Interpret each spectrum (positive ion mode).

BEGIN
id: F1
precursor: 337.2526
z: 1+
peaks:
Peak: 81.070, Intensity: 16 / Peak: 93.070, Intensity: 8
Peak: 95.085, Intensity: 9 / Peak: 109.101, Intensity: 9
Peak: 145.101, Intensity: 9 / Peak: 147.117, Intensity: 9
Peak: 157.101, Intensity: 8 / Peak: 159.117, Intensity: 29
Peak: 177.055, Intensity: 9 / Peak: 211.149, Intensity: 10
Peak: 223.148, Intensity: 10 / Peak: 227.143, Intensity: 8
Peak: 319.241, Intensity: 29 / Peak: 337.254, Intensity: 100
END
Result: Best ion formula, uncertain: C24H33O+. Elutes at 3.9 min.
Peaks:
  337.254 precursor
  319.241 C24H31+ (H2O lost)
  227.143 C16H19O+
  223.148 C17H19+
  211.149 C16H19+
  159.117 C12H15+
  157.101 C12H13+
  147.117 C11H15+
  145.101 C11H13+
  109.101 C8H13+
  95.085 C7H11+
  93.070 C7H9+
  81.070 C6H9+

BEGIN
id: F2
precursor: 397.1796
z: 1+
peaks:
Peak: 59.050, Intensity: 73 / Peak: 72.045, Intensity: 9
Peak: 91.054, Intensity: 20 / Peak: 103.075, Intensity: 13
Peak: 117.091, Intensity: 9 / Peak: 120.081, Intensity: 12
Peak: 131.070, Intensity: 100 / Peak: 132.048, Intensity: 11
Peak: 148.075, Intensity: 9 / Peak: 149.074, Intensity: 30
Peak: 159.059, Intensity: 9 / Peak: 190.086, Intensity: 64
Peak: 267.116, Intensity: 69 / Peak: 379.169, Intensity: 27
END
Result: Ion C19H29N2O5S+, likely [M+H]+ of C19H28N2O5S; structure open. Elutes at 3.3 min.
Possible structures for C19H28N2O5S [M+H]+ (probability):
  CC(C)(CO)C(O)C(=O)NCCC(=O)NCCSC(=O)Cc1ccccc1 (in silico), p=21%
  other, p=79%
Peaks:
  379.169 C19H27N2O4S+ (H2O lost)
  267.116 C13H19N2O2S+
  190.086 C11H12NO2+
  159.059 C6H11N2OS+
  149.074 C5H13N2OS+
  148.075 C9H10NO+
  132.048 C5H10NOS+
  131.070 C6H11O3+
  120.081 C8H10N+
  117.091 C6H13O2+
  103.075 C5H11O2+
  91.054 C7H7+
  72.045 C3H6NO+
  59.050 C3H7O+

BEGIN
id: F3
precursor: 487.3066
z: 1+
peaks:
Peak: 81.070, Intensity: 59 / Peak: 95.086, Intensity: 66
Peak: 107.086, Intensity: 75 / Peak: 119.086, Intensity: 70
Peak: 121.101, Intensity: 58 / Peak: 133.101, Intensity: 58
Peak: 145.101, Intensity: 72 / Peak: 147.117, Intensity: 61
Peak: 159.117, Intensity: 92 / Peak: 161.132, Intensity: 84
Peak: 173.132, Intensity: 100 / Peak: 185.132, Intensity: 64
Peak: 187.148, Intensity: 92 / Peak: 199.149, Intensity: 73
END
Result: Level 3: related to the [M+H]+ ion of ilexgeninA, CC1CCC2(C(=O)O)CCC3(C)C(=CCC4C5(C)CCC(O)C(C)(C(=O)O)C5CCC43C)C2C1(C)O, with -CH4 (-16.0313 Da). That gives C29H42O6 ([M+H]+). The link is tentative. Elutes at 4.1 min.
Peaks:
  199.149 C15H19+
  187.148 C14H19+
  185.132 C14H17+
  173.132 C13H17+
  161.132 C12H17+
  159.117 C12H15+
  147.117 C11H15+
  145.101 C11H13+
  133.101 C10H13+
  121.101 C9H13+
  119.086 C9H11+
  107.086 C8H11+
  95.086 C7H11+
  81.070 C6H9+

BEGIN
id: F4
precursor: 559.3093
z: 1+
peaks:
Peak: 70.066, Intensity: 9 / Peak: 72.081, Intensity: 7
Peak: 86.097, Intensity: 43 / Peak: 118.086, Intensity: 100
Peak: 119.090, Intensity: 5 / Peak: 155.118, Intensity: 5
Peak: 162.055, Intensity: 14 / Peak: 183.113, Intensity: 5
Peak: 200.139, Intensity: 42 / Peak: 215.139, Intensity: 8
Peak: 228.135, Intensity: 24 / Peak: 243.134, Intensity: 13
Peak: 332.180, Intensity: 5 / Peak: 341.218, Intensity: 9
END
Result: Ion C24H43N6O9+, likely [M+H]+ of C24H42N6O9; structure open. Elutes at 2.2 min.
Peaks:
  228.135 C10H18N3O3+
  215.139 C10H19N2O3+
  200.139 C9H18N3O2+
  183.113 C9H15N2O2+
  162.055 C9H8NO2+
  155.118 C8H15N2O+
  118.086 C5H12NO2+
  86.097 C5H12N+
  72.081 C4H10N+
  70.066 C4H8N+

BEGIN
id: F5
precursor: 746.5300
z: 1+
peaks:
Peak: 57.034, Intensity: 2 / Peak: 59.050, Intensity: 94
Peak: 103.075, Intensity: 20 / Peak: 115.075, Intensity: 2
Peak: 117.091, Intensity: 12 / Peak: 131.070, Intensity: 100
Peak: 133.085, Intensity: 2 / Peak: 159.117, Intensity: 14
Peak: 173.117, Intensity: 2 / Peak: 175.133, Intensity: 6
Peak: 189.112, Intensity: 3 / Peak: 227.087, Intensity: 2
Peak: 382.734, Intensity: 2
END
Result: Ion C36H76NO14+, likely [M+NH4]+ of C36H72O14; structure open. Elutes at 5.0 min.
Possible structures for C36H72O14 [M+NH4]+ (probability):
  CC(O)COC(C)COC(C)COC(C)COC(C)COC(C)COC(C)COC(C)COC(C)COC(C)COC(C)COCCC(=O)O, p=16%
  other, p=84%
Peaks:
  175.133 C9H19O3+
  159.117 C12H15+
  131.070 C6H11O3+
  117.091 C6H13O2+
  103.075 C5H11O2+
  59.050 C3H7O+

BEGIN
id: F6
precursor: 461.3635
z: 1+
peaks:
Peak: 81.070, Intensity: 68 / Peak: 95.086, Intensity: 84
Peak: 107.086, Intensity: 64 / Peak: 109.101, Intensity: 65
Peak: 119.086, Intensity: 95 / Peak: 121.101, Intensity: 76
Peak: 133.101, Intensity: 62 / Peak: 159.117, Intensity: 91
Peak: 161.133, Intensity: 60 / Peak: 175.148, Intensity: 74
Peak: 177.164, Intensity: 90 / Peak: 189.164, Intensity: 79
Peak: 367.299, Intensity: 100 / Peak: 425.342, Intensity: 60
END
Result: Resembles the [M+H-H2O]+ spectrum of Panaxatriol (CC1(C)CCCC(C)(C2CCC3(C)C2C(O)CC2C4(C)CCC(O)C(C)(C)C4C(O)CC23C)O1, m/z 459.3833); the precursor differs by +O -CH2. That gives C29H49O4+. Treat the relationship as a lead only. Elutes at 4.9 min.
Peaks:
  425.342 C29H45O2+ (2 H2O lost)
  189.164 C14H21+
  177.164 C13H21+
  175.148 C13H19+
  161.133 C12H17+
  159.117 C12H15+
  133.101 C10H13+
  121.101 C9H13+
  119.086 C9H11+
  109.101 C8H13+
  107.086 C8H11+
  95.086 C7H11+
  81.070 C6H9+

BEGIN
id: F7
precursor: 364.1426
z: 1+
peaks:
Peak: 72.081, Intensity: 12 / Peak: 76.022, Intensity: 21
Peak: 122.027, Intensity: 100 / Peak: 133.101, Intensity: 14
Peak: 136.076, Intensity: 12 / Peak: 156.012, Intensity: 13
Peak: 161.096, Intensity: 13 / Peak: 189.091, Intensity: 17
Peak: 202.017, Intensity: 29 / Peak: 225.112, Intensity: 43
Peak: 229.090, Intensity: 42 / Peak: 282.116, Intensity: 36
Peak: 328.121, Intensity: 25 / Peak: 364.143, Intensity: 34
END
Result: Ion C15H26NO7S+, likely [M+H]+ of C15H25NO7S; structure open. Class: Carboxylic acids and derivatives. Elutes at 2.3 min.
Peaks:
  364.143 precursor
  328.121 C15H22NO5S+ (2 H2O lost)
  282.116 C14H20NO3S+ (CH6O4 lost)
  229.090 C11H17O3S+
  225.112 C12H17O4+
  202.017 C7H8NO4S+
  189.091 C12H13O2+
  161.096 C11H13O+
  156.012 C6H6NO2S+
  136.076 C8H10NO+
  133.101 C10H13+
  122.027 C3H8NO2S+
  76.022 C2H6NS+
  72.081 C4H10N+

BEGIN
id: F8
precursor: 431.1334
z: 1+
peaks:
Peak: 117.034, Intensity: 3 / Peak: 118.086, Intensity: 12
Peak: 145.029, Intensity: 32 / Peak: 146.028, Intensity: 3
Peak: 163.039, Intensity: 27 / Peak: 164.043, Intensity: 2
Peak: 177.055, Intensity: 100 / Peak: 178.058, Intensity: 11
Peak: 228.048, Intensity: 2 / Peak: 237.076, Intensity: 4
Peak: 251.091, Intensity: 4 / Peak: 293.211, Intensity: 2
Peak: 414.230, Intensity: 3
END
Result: Ion C22H23O9+, likely [M+H]+ of C22H22O9; structure open. Elutes at 3.5 min.
Possible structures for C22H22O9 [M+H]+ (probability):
  COc1cc(C=CC(=O)OCC(CO)OC(=O)C=Cc2ccc(O)c(O)c2)ccc1O, p=25%
  COc1cc(C=CC(=O)OCC(O)COC(=O)C=Cc2ccc(O)c(O)c2)ccc1O (in silico), p=9%
  other, p=66%
Peaks:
  251.091 C13H15O5+
  237.076 C12H13O5+
  177.055 C10H9O3+
  163.039 C9H7O3+
  145.029 C9H5O2+

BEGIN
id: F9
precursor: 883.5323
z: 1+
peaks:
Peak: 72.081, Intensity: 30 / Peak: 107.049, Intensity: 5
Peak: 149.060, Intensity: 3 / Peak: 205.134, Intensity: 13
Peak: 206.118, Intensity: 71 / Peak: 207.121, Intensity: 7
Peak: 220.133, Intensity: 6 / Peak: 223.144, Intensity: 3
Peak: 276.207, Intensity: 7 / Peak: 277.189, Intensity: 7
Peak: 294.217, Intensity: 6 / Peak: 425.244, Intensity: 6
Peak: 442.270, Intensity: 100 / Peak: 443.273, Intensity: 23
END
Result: Composition C50H71N6O8+; not identified further. Elutes at 2.3 min.
Peaks:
  442.270 C25H36N3O4+
  294.217 C16H28N3O2+
  276.207 C16H26N3O+
  220.133 C13H18NO2+
  206.118 C12H16NO2+
  205.134 C12H17N2O+
  107.049 C7H7O+
  72.081 C4H10N+

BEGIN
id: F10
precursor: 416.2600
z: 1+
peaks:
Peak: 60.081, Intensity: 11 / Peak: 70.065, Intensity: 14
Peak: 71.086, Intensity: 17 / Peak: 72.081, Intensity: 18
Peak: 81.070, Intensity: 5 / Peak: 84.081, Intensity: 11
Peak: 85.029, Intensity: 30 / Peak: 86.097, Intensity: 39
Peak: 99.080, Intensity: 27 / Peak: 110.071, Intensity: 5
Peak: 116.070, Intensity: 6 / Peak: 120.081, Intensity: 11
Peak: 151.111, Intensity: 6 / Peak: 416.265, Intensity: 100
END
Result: Ion C21H38NO7+, likely [M+H]+ of C21H37NO7; structure open. Elutes at 2.6 min.
Peaks:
  416.265 precursor
  151.111 C10H15O+
  120.081 C8H10N+
  116.070 C5H10NO2+
  99.080 C6H11O+
  86.097 C5H12N+
  85.029 C4H5O2+
  84.081 C5H10N+
  81.070 C6H9+
  72.081 C4H10N+
  71.086 C5H11+
  70.065 C4H8N+
  60.081 C3H10N+

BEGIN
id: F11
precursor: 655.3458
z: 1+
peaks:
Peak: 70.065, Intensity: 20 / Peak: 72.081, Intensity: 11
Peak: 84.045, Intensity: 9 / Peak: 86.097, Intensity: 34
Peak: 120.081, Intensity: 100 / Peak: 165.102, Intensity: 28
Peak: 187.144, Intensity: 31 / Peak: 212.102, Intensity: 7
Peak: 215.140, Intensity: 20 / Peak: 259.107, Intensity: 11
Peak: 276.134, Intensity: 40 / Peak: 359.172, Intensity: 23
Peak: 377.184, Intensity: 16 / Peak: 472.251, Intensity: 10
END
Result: Ion C33H47N6O8+, likely [M+H]+ of C33H46N6O8; structure open. Class: Carboxylic acids and derivatives. Elutes at 3.0 min.
Peaks:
  472.251 C30H34NO4+
  276.134 C14H18N3O3+
  259.107 C14H15N2O3+
  215.140 C10H19N2O3+
  212.102 C9H14N3O3+
  187.144 C9H19N2O2+
  165.102 C9H13N2O+
  120.081 C8H10N+
  86.097 C5H12N+
  84.045 C4H6NO+
  72.081 C4H10N+
  70.065 C4H8N+

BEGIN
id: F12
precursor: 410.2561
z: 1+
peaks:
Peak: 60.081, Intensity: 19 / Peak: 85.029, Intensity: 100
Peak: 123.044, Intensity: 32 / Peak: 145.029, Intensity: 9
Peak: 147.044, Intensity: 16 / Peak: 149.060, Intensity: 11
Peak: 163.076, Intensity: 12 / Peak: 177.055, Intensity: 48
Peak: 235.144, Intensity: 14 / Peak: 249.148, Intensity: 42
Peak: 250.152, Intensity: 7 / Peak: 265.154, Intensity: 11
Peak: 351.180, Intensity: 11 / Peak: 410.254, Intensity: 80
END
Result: Ion C22H36NO6+, likely [M+H]+ of C22H35NO6; structure open. Class: Fatty Acyls. Elutes at 3.2 min.
Possible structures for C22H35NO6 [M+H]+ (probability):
  C[N+](C)(C)CC(CC(=O)[O-])OC(=O)CCCCCCCCc1ccc(O)c(O)c1 (in silico), p=15%
  C[N+](C)(C)CC(CC(=O)[O-])OC(=O)CCCCCCCCc1cc(O)cc(O)c1 (in silico), p=7%
  other, p=78%
Peaks:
  410.254 precursor
  351.180 C19H27O6+ (C3H9N lost)
  249.148 C15H21O3+
  177.055 C10H9O3+
  163.076 C10H11O2+
  149.060 C9H9O2+
  147.044 C9H7O2+
  145.029 C9H5O2+
  123.044 C7H7O2+
  85.029 C4H5O2+
  60.081 C3H10N+

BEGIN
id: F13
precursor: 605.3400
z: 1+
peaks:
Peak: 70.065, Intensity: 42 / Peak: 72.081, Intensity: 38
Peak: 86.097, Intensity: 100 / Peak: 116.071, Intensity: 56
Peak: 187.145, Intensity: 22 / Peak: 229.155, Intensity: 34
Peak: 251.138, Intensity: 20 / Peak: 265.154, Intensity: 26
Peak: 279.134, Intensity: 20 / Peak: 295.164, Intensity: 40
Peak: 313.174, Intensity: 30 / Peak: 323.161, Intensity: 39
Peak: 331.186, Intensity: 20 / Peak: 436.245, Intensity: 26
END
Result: Ion C27H49N4O11+, likely [M+H]+ of C27H48N4O11; structure open. Class: Carboxylic acids and derivatives. Elutes at 2.3 min.
Peaks:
  331.186 C15H27N2O6+
  323.161 C16H23N2O5+
  295.164 C15H23N2O4+
  279.134 C14H19N2O4+
  265.154 C14H21N2O3+
  251.138 C13H19N2O3+
  229.155 C11H21N2O3+
  187.145 C9H19N2O2+
  116.071 C5H10NO2+
  86.097 C5H12N+
  72.081 C4H10N+
  70.065 C4H8N+

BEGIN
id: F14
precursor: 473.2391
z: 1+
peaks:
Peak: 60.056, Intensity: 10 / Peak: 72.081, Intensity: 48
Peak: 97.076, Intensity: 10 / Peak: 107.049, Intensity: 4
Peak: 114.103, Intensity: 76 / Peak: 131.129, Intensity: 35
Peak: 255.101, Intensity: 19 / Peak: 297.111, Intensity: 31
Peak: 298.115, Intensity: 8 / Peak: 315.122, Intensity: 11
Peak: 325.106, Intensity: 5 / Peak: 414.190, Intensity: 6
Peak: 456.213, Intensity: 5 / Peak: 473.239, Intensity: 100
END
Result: Ion C24H33N4O6+, likely [M+H]+ of C24H32N4O6; structure open. Elutes at 2.6 min.
Peaks:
  473.239 precursor
  456.213 C24H30N3O6+ (NH3 lost)
  414.190 C23H28NO6+ (CH5N3 lost)
  325.106 C19H17O5+
  315.122 C18H19O5+
  297.111 C18H17O4+
  255.101 C16H15O3+
  131.129 C5H15N4+
  114.103 C5H12N3+
  107.049 C7H7O+
  97.076 C5H9N2+
  72.081 C4H10N+

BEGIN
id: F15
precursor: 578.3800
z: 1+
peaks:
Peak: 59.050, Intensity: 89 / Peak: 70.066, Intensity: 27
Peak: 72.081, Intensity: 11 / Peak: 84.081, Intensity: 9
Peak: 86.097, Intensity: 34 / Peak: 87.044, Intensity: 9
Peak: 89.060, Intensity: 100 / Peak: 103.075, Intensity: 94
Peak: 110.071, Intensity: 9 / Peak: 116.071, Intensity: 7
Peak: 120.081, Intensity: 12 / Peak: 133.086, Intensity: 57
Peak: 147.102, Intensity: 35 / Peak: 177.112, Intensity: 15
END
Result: Composition C25H56NO13+; not identified further. Class: Organooxygen compounds. Elutes at 2.7 min.
Peaks:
  177.112 C8H17O4+
  147.102 C7H15O3+
  133.086 C6H13O3+
  103.075 C5H11O2+
  89.060 C4H9O2+
  87.044 C4H7O2+
  59.050 C3H7O+

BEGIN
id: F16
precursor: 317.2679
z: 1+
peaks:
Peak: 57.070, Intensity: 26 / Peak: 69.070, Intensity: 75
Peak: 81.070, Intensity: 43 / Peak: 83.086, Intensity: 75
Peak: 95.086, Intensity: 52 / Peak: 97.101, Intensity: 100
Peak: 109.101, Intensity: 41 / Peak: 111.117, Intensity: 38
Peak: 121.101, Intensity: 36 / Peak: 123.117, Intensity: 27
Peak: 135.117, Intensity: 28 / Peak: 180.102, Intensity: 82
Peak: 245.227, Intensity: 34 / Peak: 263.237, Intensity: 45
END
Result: Ion C18H37O4+, likely [M+H]+ of C18H36O4; structure open. Class: Fatty Acyls. Elutes at 4.5 min.
Peaks:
  263.237 C18H31O+ (3 H2O lost)
  245.227 C18H29+ (H8O4 lost)
  135.117 C10H15+
  123.117 C9H15+
  121.101 C9H13+
  111.117 C8H15+
  109.101 C8H13+
  97.101 C7H13+
  95.086 C7H11+
  83.086 C6H11+
  81.070 C6H9+
  69.070 C5H9+
  57.070 C4H9+

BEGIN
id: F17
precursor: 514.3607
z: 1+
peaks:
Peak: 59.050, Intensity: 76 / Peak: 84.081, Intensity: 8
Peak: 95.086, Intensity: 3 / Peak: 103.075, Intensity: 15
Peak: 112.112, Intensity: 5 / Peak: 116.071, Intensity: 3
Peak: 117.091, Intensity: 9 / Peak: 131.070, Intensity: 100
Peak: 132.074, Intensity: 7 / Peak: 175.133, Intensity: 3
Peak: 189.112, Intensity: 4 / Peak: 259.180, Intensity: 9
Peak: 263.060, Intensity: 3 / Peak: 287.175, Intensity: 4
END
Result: Ion C24H52NO10+, likely [M+NH4]+ of C24H48O10; structure open. Elutes at 4.0 min.
Possible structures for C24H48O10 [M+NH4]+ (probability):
  CC(O)COC(C)COC(C)COC(C)COC(C)COC(C)COC(C)COC(C)C(=O)O (in silico), p=16%
  CC(O)COC(C)COC(C)COC(C)C(=O)OC(C)COC(C)COC(C)COC(C)CO, p=8%
  CC(O)COC(C)COC(C)COC(C)COC(C)COC(C)COC(C)COCCC(=O)O, p=4%
  other, p=72%
Peaks:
  189.112 C9H17O4+
  131.070 C6H11O3+
  117.091 C6H13O2+
  103.075 C5H11O2+
  59.050 C3H7O+

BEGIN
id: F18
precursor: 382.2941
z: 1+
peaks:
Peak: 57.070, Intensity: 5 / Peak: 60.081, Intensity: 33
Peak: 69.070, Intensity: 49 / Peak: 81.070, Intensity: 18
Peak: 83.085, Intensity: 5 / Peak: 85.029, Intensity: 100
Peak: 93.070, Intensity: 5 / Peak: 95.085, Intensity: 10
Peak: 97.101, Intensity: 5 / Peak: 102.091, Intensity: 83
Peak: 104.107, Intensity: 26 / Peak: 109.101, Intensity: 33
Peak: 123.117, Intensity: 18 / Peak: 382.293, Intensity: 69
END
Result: Composition C22H40NO4+; not identified further. Elutes at 4.7 min.
Peaks:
  382.293 precursor
  123.117 C9H15+
  109.101 C8H13+
  104.107 C5H14NO+
  102.091 C5H12NO+
  97.101 C7H13+
  95.085 C7H11+
  93.070 C7H9+
  85.029 C4H5O2+
  83.085 C6H11+
  81.070 C6H9+
  69.070 C5H9+
  60.081 C3H10N+
  57.070 C4H9+

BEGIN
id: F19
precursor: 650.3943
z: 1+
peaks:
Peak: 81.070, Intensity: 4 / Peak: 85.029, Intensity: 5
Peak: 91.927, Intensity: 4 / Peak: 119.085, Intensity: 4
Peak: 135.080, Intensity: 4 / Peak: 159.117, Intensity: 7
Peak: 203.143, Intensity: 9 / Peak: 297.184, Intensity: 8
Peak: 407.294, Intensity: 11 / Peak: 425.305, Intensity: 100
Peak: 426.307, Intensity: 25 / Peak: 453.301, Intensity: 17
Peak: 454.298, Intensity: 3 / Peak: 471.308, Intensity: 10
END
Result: Ion C35H56NO10+, likely [M+NH4]+ of C35H52O10; structure open. Elutes at 4.7 min.
Peaks:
  471.308 C29H43O5+
  453.301 C29H41O4+
  425.305 C28H41O3+
  407.294 C28H39O2+
  297.184 C20H25O2+
  203.143 C14H19O+
  159.117 C12H15+
  119.085 C9H11+
  85.029 C4H5O2+
  81.070 C6H9+

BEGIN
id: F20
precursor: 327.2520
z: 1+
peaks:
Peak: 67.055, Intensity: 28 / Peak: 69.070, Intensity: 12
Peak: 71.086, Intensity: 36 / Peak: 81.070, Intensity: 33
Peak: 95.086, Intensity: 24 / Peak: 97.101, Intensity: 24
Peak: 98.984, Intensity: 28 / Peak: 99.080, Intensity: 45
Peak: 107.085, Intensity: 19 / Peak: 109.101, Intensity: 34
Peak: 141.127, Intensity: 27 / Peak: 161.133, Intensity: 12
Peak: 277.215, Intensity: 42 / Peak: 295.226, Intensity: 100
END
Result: Ion C19H35O4+, likely [M+H]+ of C19H34O4; structure open. Class: Fatty Acyls. Elutes at 4.9 min.
Possible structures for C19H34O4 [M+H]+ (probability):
  CCCCCC(=O)CCCC(=O)CCCCCCCC(=O)OC (in silico), p=12%
  other, p=88%
Peaks:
  295.226 C18H31O3+ (CH4O lost)
  277.215 C18H29O2+ (CH6O2 lost)
  161.133 C12H17+
  141.127 C9H17O+
  109.101 C8H13+
  107.085 C8H11+
  99.080 C6H11O+
  97.101 C7H13+
  95.086 C7H11+
  81.070 C6H9+
  71.086 C5H11+
  69.070 C5H9+
  67.055 C5H7+

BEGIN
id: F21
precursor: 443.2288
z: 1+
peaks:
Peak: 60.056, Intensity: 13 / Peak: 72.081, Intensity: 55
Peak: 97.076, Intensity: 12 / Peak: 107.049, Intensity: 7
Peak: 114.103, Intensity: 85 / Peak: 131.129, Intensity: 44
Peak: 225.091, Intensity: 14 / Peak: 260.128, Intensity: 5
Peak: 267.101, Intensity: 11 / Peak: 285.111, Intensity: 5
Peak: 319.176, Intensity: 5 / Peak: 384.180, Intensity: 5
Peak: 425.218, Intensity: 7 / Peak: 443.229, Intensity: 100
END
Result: Ion C23H31N4O5+, likely [M+H]+ of C23H30N4O5; structure open. Elutes at 2.6 min.
Peaks:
  443.229 precursor
  425.218 C23H29N4O4+ (H2O lost)
  384.180 C22H26NO5+ (CH5N3 lost)
  319.176 C16H23N4O3+
  285.111 C17H17O4+
  267.101 C17H15O3+
  260.128 C15H18NO3+
  225.091 C15H13O2+
  131.129 C5H15N4+
  114.103 C5H12N3+
  107.049 C7H7O+
  97.076 C5H9N2+
  72.081 C4H10N+

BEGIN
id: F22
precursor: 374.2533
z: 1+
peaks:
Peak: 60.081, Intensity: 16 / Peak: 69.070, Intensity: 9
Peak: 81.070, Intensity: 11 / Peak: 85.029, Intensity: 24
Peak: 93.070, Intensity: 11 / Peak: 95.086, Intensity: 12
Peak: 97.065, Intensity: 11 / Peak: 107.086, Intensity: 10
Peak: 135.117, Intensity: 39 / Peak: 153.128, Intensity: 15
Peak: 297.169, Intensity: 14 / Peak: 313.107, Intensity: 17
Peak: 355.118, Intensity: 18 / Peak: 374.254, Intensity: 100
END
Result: Fragments are those of a acylcarnitine. Mass fits CAR 12:1;O2, C19H35NO6, as [M+H]+. Elutes at 3.0 min.
Peaks:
  374.254 precursor
  297.169 C16H25O5+ (C3H11NO lost)
  153.128 C10H17O+
  135.117 C10H15+
  107.086 C8H11+
  97.065 C6H9O+
  95.086 C7H11+
  93.070 C7H9+
  85.029 C4H5O2+
  81.070 C6H9+
  69.070 C5H9+
  60.081 C3H10N+

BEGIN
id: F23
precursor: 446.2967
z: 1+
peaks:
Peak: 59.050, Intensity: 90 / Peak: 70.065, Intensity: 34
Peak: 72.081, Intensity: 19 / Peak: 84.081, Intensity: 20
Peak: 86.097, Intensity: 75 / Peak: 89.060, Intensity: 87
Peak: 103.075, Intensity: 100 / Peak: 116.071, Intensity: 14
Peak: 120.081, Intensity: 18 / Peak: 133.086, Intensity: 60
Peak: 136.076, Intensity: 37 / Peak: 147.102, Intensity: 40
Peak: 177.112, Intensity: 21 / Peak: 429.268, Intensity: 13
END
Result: Composition C19H44NO10+; not identified further. Elutes at 2.5 min.
Peaks:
  429.268 C19H41O10+ (NH3 lost)
  177.112 C8H17O4+
  147.102 C7H15O3+
  133.086 C6H13O3+
  103.075 C5H11O2+
  89.060 C4H9O2+
  59.050 C3H7O+

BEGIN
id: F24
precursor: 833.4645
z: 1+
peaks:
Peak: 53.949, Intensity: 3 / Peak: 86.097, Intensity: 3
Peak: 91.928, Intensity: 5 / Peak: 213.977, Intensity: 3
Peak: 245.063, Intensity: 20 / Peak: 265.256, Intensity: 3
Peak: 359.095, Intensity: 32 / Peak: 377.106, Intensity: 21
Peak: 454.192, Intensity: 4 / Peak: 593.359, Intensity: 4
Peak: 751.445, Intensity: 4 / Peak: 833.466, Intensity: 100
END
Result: Ion C43H70NaO14+, likely [M+Na]+ of C43H70O14; structure open. Elutes at 4.4 min.
Peaks:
  833.466 precursor
  245.063 C8H14NaO7+

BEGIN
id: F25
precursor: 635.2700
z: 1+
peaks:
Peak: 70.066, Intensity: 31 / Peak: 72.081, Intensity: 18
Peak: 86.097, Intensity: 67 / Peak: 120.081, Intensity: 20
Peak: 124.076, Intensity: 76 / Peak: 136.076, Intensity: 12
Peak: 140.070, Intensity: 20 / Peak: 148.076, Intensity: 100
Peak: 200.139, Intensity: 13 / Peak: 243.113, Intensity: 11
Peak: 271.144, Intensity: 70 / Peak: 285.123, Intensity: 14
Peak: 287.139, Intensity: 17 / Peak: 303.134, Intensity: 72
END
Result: Ion C33H39N4O9+, likely [M+H]+ of C33H38N4O9; structure open. Elutes at 2.9 min.
Peaks:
  303.134 C16H19N2O4+
  287.139 C16H19N2O3+
  285.123 C16H17N2O3+
  271.144 C16H19N2O2+
  243.113 C14H15N2O2+
  200.139 C9H18N3O2+
  148.076 C9H10NO+
  140.070 C7H10NO2+
  136.076 C8H10NO+
  124.076 C7H10NO+
  120.081 C8H10N+
  86.097 C5H12N+
  72.081 C4H10N+
  70.066 C4H8N+

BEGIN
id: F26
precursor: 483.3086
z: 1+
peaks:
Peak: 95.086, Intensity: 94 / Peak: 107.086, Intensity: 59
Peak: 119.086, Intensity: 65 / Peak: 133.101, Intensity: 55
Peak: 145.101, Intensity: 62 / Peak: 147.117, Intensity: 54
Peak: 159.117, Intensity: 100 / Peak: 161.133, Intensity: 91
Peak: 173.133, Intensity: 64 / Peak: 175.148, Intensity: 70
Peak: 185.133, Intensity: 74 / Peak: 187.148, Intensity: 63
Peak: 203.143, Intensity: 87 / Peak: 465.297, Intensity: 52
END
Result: Composition C30H43O5+; not identified further. Elutes at 4.7 min.
Peaks:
  465.297 C30H41O4+ (H2O lost)
  203.143 C14H19O+
  187.148 C14H19+
  185.133 C14H17+
  175.148 C13H19+
  173.133 C13H17+
  161.133 C12H17+
  159.117 C12H15+
  147.117 C11H15+
  145.101 C11H13+
  133.101 C10H13+
  119.086 C9H11+
  107.086 C8H11+
  95.086 C7H11+

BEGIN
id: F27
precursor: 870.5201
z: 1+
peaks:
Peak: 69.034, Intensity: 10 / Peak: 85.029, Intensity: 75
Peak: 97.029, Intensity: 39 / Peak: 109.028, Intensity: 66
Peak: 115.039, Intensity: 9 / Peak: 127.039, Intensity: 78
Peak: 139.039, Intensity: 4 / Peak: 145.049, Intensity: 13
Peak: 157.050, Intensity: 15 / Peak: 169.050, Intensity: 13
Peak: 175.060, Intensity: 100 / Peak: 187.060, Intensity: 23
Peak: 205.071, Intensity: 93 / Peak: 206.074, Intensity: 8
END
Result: Ion C45H76NO15+, likely [M+NH4]+ of C45H72O15; structure open. Class: Prenol lipids. Elutes at 4.6 min.
Peaks:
  205.071 C8H13O6+
  187.060 C8H11O5+
  175.060 C7H11O5+
  169.050 C8H9O4+
  157.050 C7H9O4+
  145.049 C6H9O4+
  127.039 C6H7O3+
  115.039 C5H7O3+
  109.028 C6H5O2+
  97.029 C5H5O2+
  85.029 C4H5O2+
  69.034 C4H5O+

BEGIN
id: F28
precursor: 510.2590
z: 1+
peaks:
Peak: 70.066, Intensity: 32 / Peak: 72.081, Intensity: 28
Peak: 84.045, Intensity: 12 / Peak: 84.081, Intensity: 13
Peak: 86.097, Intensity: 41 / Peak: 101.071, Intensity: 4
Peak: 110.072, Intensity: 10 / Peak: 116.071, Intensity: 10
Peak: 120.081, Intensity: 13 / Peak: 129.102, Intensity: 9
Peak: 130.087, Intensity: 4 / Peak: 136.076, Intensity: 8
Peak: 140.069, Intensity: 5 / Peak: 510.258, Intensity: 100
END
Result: Ion C26H37N3NaO6+, likely [M+Na]+ of C26H37N3O6; structure open. Class: Phenols. Another ion of the same compound would help confirm this. Elutes at 2.2 min.
Peaks:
  510.258 precursor
  140.069 C5H11NNaO2+
  136.076 C8H10NO+
  130.087 C6H12NO2+
  129.102 C6H13N2O+
  120.081 C8H10N+
  116.071 C5H10NO2+
  110.072 C5H8N3+
  101.071 C4H9N2O+
  86.097 C5H12N+
  84.081 C5H10N+
  84.045 C4H6NO+
  72.081 C4H10N+
  70.066 C4H8N+

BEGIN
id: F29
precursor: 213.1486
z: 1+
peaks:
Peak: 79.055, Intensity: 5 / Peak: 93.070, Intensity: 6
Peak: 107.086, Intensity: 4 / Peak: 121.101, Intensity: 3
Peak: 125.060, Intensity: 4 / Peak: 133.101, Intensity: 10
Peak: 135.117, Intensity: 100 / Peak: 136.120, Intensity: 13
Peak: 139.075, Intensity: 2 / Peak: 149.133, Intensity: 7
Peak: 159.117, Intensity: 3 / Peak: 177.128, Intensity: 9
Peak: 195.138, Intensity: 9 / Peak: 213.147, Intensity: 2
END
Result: Composition C12H21O3+; not identified further. Elutes at 2.2 min.
Peaks:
  213.147 precursor
  195.138 C12H19O2+ (H2O lost)
  177.128 C12H17O+ (2 H2O lost)
  149.133 C11H17+ (CH2O2 + H2O lost)
  135.117 C10H15+ (C2H6O3 lost)
  133.101 C10H13+ (C2H8O3 lost)
  125.060 C7H9O2+ (C5H12O lost)
  107.086 C8H11+
  93.070 C7H9+
  79.055 C6H7+

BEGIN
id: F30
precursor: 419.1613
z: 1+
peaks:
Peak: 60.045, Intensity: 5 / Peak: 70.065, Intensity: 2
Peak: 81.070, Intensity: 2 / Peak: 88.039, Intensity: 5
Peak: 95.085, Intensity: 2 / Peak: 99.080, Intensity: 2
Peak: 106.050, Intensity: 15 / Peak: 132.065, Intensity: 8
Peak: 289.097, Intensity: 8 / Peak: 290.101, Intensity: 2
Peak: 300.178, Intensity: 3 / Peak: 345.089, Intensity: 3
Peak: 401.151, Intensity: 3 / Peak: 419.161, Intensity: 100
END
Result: Ion C19H28N2NaO5S+, likely [M+Na]+ of C19H28N2O5S; structure open. Another ion of the same compound would help confirm this. Elutes at 3.3 min.
Peaks:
  419.161 precursor
  401.151 C19H26N2NaO4S+ (H2O lost)
  345.089 C15H18N2NaO4S+ (C4H10O lost)
  289.097 C13H18N2NaO2S+
  132.065 C5H10NO3+
  106.050 C3H8NO3+
  99.080 C6H11O+
  95.085 C7H11+
  88.039 C3H6NO2+
  81.070 C6H9+
  70.065 C4H8N+
  60.045 C2H6NO+

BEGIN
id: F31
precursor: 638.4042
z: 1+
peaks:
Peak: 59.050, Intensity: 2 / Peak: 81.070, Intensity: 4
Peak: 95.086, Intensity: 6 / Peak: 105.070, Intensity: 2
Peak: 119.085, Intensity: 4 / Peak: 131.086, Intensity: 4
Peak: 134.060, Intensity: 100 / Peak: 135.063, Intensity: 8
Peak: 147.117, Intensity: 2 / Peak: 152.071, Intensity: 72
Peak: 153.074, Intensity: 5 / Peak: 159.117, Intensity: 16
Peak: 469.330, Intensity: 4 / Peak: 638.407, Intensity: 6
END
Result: Ion C38H56NO7+, likely [M+H]+ of C38H55NO7; structure open. Class: Prenol lipids. Elutes at 5.0 min.
Possible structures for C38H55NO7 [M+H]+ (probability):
  CNc1ccccc1C(=O)OC1CC2(C)C(O)CC3(C)C(C(=O)CC4C5(C)CCC(O)C(C)(CO)C5CCC43C)C2CC1(C)C=O, p=44%
  CNc1ccccc1C(=O)OC1CC2(C)C(O)CC3(C)C4(C)CCC5C(C)(CO)C(O)CCC5(C)C4CC4OC43C2CC1(C)C=O, p=18%
  other, p=38%
Peaks:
  638.407 precursor
  469.330 C30H45O4+
  159.117 C12H15+
  152.071 C8H10NO2+
  134.060 C8H8NO+
  131.086 C10H11+
  95.086 C7H11+
  81.070 C6H9+

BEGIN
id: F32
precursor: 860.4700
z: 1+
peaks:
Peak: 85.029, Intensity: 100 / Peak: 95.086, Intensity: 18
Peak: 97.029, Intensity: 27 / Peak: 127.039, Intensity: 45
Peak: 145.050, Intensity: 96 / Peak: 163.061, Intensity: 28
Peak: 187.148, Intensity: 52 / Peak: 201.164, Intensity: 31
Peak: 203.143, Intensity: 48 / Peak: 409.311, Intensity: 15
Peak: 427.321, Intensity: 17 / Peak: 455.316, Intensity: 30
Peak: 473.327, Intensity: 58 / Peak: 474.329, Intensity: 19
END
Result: Ion C42H70NO17+, likely [M+NH4]+ of C42H66O17; structure open. Class: Prenol lipids. Elutes at 3.7 min.
Peaks:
  473.327 C29H45O5+
  455.316 C29H43O4+
  427.321 C28H43O3+
  409.311 C28H41O2+
  203.143 C14H19O+
  201.164 C15H21+
  187.148 C14H19+
  163.061 C6H11O5+
  145.050 C6H9O4+
  127.039 C6H7O3+
  97.029 C5H5O2+
  95.086 C7H11+
  85.029 C4H5O2+

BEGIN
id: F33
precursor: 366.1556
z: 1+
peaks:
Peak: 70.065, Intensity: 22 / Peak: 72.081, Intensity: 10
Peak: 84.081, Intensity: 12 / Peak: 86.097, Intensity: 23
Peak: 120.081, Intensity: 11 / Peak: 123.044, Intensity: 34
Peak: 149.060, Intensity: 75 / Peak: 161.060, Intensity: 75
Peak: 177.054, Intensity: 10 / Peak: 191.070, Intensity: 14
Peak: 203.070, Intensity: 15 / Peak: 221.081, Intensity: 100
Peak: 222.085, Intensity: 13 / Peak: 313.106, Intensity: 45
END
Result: Composition C18H24NO7+; not identified further. Elutes at 2.3 min.
Peaks:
  313.106 C18H17O5+ (2 H2O + NH3 lost)
  221.081 C12H13O4+
  203.070 C12H11O3+
  191.070 C11H11O3+
  177.054 C10H9O3+
  161.060 C10H9O2+
  149.060 C9H9O2+
  123.044 C7H7O2+

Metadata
Sample origin: Mus musculus
Instrument: Q Exactive
Preparation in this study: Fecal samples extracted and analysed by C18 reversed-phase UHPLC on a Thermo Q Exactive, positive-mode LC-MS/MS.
Method: C18 RP UHPLC, Q Exactive, positive mode
Material: feces
Medium: regular chow diet
Latitude and longitude as deposited: 42.06 N, 87.67 W
Strain: C57BL/6N
Treatment: sleep disruption
Time: day 2 of sleep disruption
Study: ONR MouseStudy
Accession: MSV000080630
